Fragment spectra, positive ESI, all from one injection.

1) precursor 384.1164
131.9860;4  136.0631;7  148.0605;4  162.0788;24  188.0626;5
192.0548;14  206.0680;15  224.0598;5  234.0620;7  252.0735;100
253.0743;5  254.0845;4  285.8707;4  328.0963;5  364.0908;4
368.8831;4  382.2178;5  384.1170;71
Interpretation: Fragment formulas: 162.0788 C7H8N5+, 148.0605 C5H10NO4+. [M+H]+ of C14H17N5O8. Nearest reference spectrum S-N6-succinyladenosine, c1(NC(CC(=O)O)C(=O)O)ncnc2c1ncn2C1OC(CO)C(O)C1O; the fit is partial, so an isomer is as likely. Class: Nucleosides, nucleotides, and analogues > Purine nucleosides. Eluted at 1.6 min.

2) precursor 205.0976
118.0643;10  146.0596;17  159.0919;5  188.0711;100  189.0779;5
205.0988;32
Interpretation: Neutral losses: H3N (ammonia) to 188.0711. C11H12N2O2, seen as [M+H]+. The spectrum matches Tryptophan, NC(Cc1c[nH]c2ccccc12)C(=O)O (MSI level 2). Could also be O=C(O)CNCc1c[nH]c2ccccc12. Class: Organoheterocyclic compounds > Indoles and derivatives. Eluted at 1.7 min.

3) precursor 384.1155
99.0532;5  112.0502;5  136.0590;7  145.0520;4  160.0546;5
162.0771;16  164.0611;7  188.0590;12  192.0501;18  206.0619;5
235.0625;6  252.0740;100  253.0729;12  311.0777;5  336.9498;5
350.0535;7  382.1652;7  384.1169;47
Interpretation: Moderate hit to S-N6-succinyladenosine, O=C(O)CC(Nc1ncnc2c1ncn2C1OC(CO)C(O)C1O)C(=O)O; C14H17N5O8 as [M+H]+. The formula is firmer than the structure. Belongs to Nucleosides, nucleotides, and analogues > Purine nucleosides. Eluted at 1.6 min.

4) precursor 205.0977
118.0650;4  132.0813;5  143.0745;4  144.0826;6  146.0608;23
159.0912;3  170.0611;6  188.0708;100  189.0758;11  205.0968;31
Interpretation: Fragment formulas: 188.0708 C11H10NO2+, 170.0611 C11H8NO+, 146.0608 C9H8NO+. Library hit: Tryptophan; C11H12N2O2; [M+H]+; c12ccccc1[nH]cc2CC(N)C(=O)O. The spectrum does not separate it from O=C(O)CNCc1c[nH]c2ccccc12. (Organoheterocyclic compounds > Indoles and derivatives). Eluted at 1.7 min.

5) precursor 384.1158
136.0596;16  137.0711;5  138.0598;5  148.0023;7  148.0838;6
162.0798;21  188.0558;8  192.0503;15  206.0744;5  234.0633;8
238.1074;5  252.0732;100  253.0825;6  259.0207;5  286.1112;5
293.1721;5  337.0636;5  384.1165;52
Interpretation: Formula C14H17N5O8, ion [M+H]+. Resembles S-N6-succinyladenosine (O=C(O)CC(Nc1ncnc2c1ncn2C1OC(CO)C(O)C1O)C(=O)O) but not peak for peak; possibly an isomer. Class: Nucleosides, nucleotides, and analogues / Purine nucleosides. Eluted at 1.6 min.

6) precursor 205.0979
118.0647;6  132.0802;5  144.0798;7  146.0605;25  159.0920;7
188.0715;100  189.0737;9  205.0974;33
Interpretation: Losses: H3N (ammonia) to 188.0715. [M+H]+, C11H12N2O2, NC(Cc1c[nH]c2ccccc12)C(=O)O, Tryptophan [level 2] The isomer O=C(O)CNCc1c[nH]c2ccccc12 fits about as well. Class: Indoles and derivatives. Eluted at 1.7 min.

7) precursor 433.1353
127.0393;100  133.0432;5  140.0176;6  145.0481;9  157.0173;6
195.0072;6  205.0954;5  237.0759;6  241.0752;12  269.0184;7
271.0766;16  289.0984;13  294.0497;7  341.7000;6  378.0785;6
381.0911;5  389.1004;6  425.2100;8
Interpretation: Assigned ions: 237.0759 C12H13O5+, 127.0393 C6H7O3+. Ion C18H25O12+, likely [M+H]+ of C18H24O12; structure open. Confidence 0.93. Eluted at 1.7 min.

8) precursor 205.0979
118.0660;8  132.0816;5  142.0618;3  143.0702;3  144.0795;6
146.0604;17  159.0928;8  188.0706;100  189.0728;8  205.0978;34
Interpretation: Neutral losses: H3N (ammonia) to 188.0706, CH2O2 (formic acid (or H2O + CO)) to 159.0928. Diagnostic: 159.0928 tryptophan immonium. [M+H]+, C11H12N2O2, O=C(O)C(N)Cc1c[nH]c2ccccc12, Tryptophan [level 2] The spectrum does not separate it from O=C(O)CNCc1c[nH]c2ccccc12. Compound class: Organoheterocyclic compounds / Indoles and derivatives. Eluted at 1.5 min.

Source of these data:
Organism or sample type: Mus musculus
Acquired on: Bruker impact HD (Q-TOF)
Time: embryonic day 17.5
Material: maternal liver
Title: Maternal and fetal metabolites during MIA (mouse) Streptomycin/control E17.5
